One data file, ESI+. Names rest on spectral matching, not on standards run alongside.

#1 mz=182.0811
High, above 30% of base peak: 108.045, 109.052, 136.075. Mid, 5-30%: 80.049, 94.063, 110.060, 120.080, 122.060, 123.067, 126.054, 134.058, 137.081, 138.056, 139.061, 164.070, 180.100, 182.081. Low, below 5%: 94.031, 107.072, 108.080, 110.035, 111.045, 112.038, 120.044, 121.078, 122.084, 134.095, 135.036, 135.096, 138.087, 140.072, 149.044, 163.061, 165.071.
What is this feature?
Likely formula C9H11NO3 ([M+H]+, ion C9H12NO3+). (p = 0.93). Retention 0.4 min.
Peak assignments: m/z 182.081 precursor; m/z 164.070 C9H10NO2+ (H2O lost); m/z 136.075 C8H10NO+ (CH2O2 lost); m/z 126.054 C6H8NO2+ (C3H4O lost); m/z 123.067 C7H9NO+•; m/z 122.060 C7H8NO+ (C2H4O2 lost); m/z 120.080 C8H10N+ (CH2O3 lost); m/z 120.044 C7H6NO+ (C2H6O2 lost); m/z 110.060 C6H8NO+ (C3H4O2 lost); m/z 109.052 C6H7NO+•; m/z 108.045 C6H6NO+ (C3H6O2 lost); m/z 80.049 C5H6N+ (C4H6O3 lost)

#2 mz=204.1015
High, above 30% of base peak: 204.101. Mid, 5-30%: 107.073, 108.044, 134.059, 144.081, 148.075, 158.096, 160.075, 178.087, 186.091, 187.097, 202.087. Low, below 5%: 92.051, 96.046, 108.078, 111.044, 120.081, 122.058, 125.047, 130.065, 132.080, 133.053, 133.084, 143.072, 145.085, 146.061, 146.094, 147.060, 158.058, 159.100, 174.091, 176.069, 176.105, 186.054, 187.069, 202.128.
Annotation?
Ion formula C12H14NO2+; adduct and structure open. (p = 0.99). Retention 0.4 min.
Candidates for C12H13NO2 [M+H]+, with the chance of each: Cc1ccc(Cc2ccc(CO)o2)cn1 (in silico) 0.11; not listed 0.89
Peak assignments: m/z 204.101 precursor; m/z 186.091 C12H12NO+ (H2O lost); m/z 178.087 C10H12NO2+ (C2H2 lost); m/z 174.091 C11H12NO+ (CH2O lost); m/z 160.075 C10H10NO+ (C2H4O lost); m/z 158.096 C11H12N+ (CH2O2 lost); m/z 148.075 C9H10NO+ (C3H4O lost); m/z 144.081 C10H10N+ (C2H4O2 lost); m/z 143.072 C10H9N+•; m/z 134.059 C8H8NO+ (C4H6O lost); m/z 133.053 C8H7NO+•; m/z 132.080 C9H10N+ (C3H4O2 lost); m/z 130.065 C9H8N+ (C3H6O2 lost); m/z 125.047 C6H7NO2+•; m/z 120.081 C8H10N+ (C4H4O2 lost); m/z 111.044 C6H7O2+ (C6H7N lost); m/z 108.044 C6H6NO+ (C6H8O lost); m/z 107.073 C7H9N+•

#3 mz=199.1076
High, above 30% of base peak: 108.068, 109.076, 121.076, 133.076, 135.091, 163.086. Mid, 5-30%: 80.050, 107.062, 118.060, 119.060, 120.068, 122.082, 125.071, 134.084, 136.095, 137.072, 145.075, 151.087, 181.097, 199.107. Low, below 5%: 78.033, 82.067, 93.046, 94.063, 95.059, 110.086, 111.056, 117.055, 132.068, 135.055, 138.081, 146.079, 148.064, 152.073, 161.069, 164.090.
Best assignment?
Likely formula C9H14N2O3 ([M+H]+, ion C9H15N2O3+). (p = 1.00). Retention 0.5 min.
Candidates for C9H14N2O3 [M+H]+, with the chance of each: 2-Methyl-3-(2',3',4'-trihydroxybutyl)pyrazine, Cc1nccnc1CC(O)C(O)CO 0.36; 4-(6-methylpyrazin-2-yl)butane-1,2,3-triol, Cc1cncc(CC(O)C(O)CO)n1 0.17; not listed 0.47
Peak assignments: m/z 199.107 precursor; m/z 181.097 C9H13N2O2+ (H2O lost); m/z 163.086 C9H11N2O+ (2 H2O lost); m/z 151.087 C8H11N2O+ (CH4O2 lost); m/z 145.075 C9H9N2+ (3 H2O lost); m/z 137.072 C7H9N2O+ (C2H6O2 lost); m/z 135.091 C8H11N2+ (CH2O2 + H2O lost); m/z 133.076 C8H9N2+ (CH6O3 lost); m/z 125.071 C6H9N2O+ (C3H6O2 lost); m/z 121.076 C7H9N2+ (C2H6O3 lost); m/z 119.060 C7H7N2+ (C2H8O3 lost); m/z 111.056 C5H7N2O+ (C4H8O2 lost); m/z 109.076 C6H9N2+ (C3H6O3 lost); m/z 108.068 C6H8N2+•; m/z 95.059 C5H7N2+ (C4H8O3 lost); m/z 80.050 C5H6N+ (C4H9NO3 lost)

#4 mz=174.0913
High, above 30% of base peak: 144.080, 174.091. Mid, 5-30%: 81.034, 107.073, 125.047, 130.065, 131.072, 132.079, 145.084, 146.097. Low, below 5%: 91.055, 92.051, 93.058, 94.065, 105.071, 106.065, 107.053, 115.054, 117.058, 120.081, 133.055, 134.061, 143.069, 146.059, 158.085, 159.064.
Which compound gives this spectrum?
Ion formula C11H12NO+; adduct and structure open. (p = 0.99). Retention 0.6 min.
Peak assignments: m/z 174.091 precursor; m/z 146.097 C10H12N+ (CO lost); m/z 144.080 C10H10N+ (CH2O lost); m/z 131.072 C9H9N+•; m/z 130.065 C9H8N+ (C2H4O lost); m/z 107.073 C7H9N+•; m/z 106.065 C7H8N+ (C4H4O lost); m/z 94.065 C6H8N+ (C5H4O lost); m/z 81.034 C5H5O+ (C6H7N lost)

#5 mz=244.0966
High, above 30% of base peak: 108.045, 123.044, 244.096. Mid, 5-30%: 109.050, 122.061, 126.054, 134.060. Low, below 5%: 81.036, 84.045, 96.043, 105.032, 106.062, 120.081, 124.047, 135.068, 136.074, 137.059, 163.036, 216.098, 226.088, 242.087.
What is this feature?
Likely formula C14H13NO3 ([M+H]+, ion C14H14NO3+). (p = 0.82). Retention 0.6 min.
Peak assignments: m/z 244.096 precursor; m/z 137.059 C8H9O2+ (C6H5NO lost); m/z 134.060 C8H8NO+ (C6H6O2 lost); m/z 126.054 C6H8NO2+ (C8H6O lost); m/z 123.044 C7H7O2+ (C7H7NO lost); m/z 122.061 C7H8NO+ (C7H6O2 lost); m/z 108.045 C6H6NO+ (C8H8O2 lost)

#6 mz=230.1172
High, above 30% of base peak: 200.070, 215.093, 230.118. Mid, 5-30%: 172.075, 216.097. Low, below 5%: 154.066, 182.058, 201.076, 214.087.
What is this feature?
Likely formula C14H15NO2 ([M+H]+, ion C14H16NO2+). (p = 0.98). Retention 0.6 min.
Peak assignments: m/z 230.118 precursor; m/z 215.093 C13H13NO2+•; m/z 200.070 C12H10NO2+ (C2H6 lost); m/z 172.075 C11H10NO+ (C3H6O lost)

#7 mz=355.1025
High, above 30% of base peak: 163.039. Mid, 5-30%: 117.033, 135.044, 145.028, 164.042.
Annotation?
C16H18O9, seen as [M+H]+. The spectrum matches Chlorogenic Acid, C1(O)(C(=O)O)CC(O)C(O)C(OC(=O)C=Cc2ccc(O)c(O)c2)C1 (MSI level 2). Alternative with the same formula: Cryptochlorogenic acid (O=C(C=Cc1ccc(O)c(O)c1)OC1C(O)CC(O)(C(=O)O)CC1O). Retention 0.7 min.
Peak assignments: m/z 163.039 C9H7O3+ (C7H12O6 lost); m/z 145.028 C9H5O2+; m/z 135.044 C8H7O2+; m/z 117.033 C8H5O+

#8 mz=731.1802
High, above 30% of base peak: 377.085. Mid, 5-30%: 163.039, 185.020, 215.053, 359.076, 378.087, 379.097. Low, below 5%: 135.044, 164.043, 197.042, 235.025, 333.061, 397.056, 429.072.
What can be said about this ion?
Ion formula C32H36NaO18+; adduct and structure open. Likely class: Organooxygen compounds. (p = 1.00). Retention 0.9 min.
Peak assignments: m/z 379.097 C25H15O4+; m/z 359.076 C18H15O8+; m/z 215.053 C7H12NaO6+; m/z 185.020 C9H6NaO3+; m/z 163.039 C9H7O3+

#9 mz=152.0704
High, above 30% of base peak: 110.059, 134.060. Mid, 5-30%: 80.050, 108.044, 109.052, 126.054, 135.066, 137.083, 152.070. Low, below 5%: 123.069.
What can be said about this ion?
Likely formula C8H9NO2 ([M+H]+, ion C8H10NO2+). (p = 0.98). Retention 0.9 min.
Peak assignments: m/z 152.070 precursor; m/z 134.060 C8H8NO+ (H2O lost); m/z 126.054 C6H8NO2+ (C2H2 lost); m/z 110.059 C6H8NO+ (C2H2O lost); m/z 108.044 C6H6NO+ (C2H4O lost); m/z 80.050 C5H6N+ (C3H4O2 lost)

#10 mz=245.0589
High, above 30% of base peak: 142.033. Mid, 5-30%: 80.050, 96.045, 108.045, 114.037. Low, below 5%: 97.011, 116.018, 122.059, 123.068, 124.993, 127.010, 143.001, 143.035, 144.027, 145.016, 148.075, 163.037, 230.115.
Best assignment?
Likely formula C9H12N2O4S ([M+H]+, ion C9H13N2O4S+). (p = 0.98). Retention 0.9 min.
Candidates for C9H12N2O4S [M+H]+, with the chance of each: O=C(O)CNC(=O)C1CSC2CCC(=O)N21 (in silico) 0.10; O=C(O)CNC(=O)C12CCC(=O)N1CCS2 (in silico) 0.05; not listed 0.85
Peak assignments: m/z 142.033 C6H8NOS+ (C3H5NO3 lost); m/z 114.037 C5H8NS+ (C4H5NO4 lost); m/z 108.045 C6H6NO+ (C3H7NO3S lost); m/z 96.045 C5H6NO+ (C4H7NO3S lost); m/z 80.050 C5H6N+ (C4H7NO4S lost)

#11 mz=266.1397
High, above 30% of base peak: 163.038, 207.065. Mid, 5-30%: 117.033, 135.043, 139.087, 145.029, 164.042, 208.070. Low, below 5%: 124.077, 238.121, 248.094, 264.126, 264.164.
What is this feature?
Tentative: Caffeoylcholine (C14H20NO4, [M]+), C[N+](C)(C)CCOC(=O)C=Cc1ccc(O)c(O)c1, or a close isomer. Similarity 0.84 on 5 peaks. Retention 1.0 min.
Peak assignments: m/z 207.065 C11H11O4+ (C3H9N lost); m/z 163.038 C9H7O3+ (C5H13NO lost); m/z 145.029 C9H5O2+ (C5H15NO2 lost); m/z 135.043 C8H7O2+ (C6H13NO2 lost); m/z 117.033 C8H5O+ (C6H15NO3 lost)

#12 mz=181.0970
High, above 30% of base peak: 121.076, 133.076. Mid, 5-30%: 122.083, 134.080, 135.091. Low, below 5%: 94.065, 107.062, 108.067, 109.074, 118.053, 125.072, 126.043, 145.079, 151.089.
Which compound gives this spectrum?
Ion formula C9H13N2O2+; adduct and structure open. (p = 1.00). Retention 1.0 min.
Peak assignments: m/z 135.091 C8H11N2+ (CH2O2 lost); m/z 133.076 C8H9N2+ (CH4O2 lost); m/z 122.083 C7H10N2+•; m/z 121.076 C7H9N2+ (C2H4O2 lost)

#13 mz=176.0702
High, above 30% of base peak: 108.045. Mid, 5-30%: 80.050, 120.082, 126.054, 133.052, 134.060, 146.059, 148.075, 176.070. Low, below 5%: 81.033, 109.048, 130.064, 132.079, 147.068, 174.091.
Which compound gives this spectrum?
Ion formula C10H10NO2+; adduct and structure open. (p = 1.00). Retention 1.2 min.
Peak assignments: m/z 176.070 precursor; m/z 148.075 C9H10NO+ (CO lost); m/z 134.060 C8H8NO+ (C2H2O lost); m/z 133.052 C8H7NO+•; m/z 126.054 C6H8NO2+ (C4H2 lost); m/z 108.045 C6H6NO+ (C4H4O lost); m/z 80.050 C5H6N+ (C5H4O2 lost)

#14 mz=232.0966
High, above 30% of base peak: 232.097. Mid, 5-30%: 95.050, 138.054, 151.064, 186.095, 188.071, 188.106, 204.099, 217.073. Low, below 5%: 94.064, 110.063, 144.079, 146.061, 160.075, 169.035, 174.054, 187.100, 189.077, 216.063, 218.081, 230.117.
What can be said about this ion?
Ion formula C13H14NO3+; adduct and structure open. (p = 0.99). Retention 1.5 min.
Peak assignments: m/z 232.097 precursor; m/z 218.081 C12H12NO3+ (CH2 lost); m/z 217.073 C12H11NO3+•; m/z 188.106 C12H14NO+ (CO2 lost); m/z 188.071 C11H10NO2+ (C2H4O lost); m/z 174.054 C10H8NO2+ (C3H6O lost); m/z 160.075 C10H10NO+ (C3H4O2 lost); m/z 146.061 C9H8NO+ (C4H6O2 lost); m/z 138.054 C7H8NO2+ (C6H6O lost); m/z 95.050 C6H7O+ (C7H7NO2 lost); m/z 94.064 C6H8N+ (C7H6O3 lost)

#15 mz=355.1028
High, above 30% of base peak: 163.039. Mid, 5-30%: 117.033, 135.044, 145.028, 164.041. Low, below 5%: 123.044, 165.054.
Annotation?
Chlorogenic Acid, C16H18O9, [M+H]+, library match (level 2). SMILES O=C(C=Cc1ccc(O)c(O)c1)OC1CC(O)(C(=O)O)CC(O)C1O Alternative with the same formula: Cryptochlorogenic acid (O=C(C=Cc1ccc(O)c(O)c1)OC1C(O)CC(O)(C(=O)O)CC1O). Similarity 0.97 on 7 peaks. Retention 1.5 min.
Peak assignments: m/z 163.039 C9H7O3+ (C7H12O6 lost); m/z 145.028 C9H5O2+; m/z 135.044 C8H7O2+; m/z 117.033 C8H5O+

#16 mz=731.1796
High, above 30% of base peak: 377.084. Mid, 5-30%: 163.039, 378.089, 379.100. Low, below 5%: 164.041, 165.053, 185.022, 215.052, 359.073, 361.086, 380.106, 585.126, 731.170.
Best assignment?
Ion formula C32H36NaO18+; adduct and structure open. Likely class: Organooxygen compounds. (p = 1.00). Retention 1.5 min.
Peak assignments: m/z 731.170 precursor; m/z 379.100 C16H20NaO9+; m/z 377.084 C16H18NaO9+; m/z 215.052 C7H12NaO6+; m/z 163.039 C9H7O3+

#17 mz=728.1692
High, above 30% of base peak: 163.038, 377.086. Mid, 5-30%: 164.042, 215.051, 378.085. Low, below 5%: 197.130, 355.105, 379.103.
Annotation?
Not annotated. Retention 1.6 min.

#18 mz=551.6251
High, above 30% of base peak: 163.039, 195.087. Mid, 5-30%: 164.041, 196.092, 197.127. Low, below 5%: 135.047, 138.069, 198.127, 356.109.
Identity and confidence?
Not annotated. Retention 1.6 min.

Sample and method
Source given for the study: food metagenome
MS platform: maXis
Preparation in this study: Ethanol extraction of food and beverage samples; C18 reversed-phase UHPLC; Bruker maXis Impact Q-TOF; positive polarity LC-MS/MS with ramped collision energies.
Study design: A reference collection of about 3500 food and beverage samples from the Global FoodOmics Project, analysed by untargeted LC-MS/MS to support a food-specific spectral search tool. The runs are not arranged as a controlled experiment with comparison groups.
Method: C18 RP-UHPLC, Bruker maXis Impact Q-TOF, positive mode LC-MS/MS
Material: food and beverage
Extract: ethanol
Dataset: Global Foodomics dataset 3500
Tags: food
MassIVE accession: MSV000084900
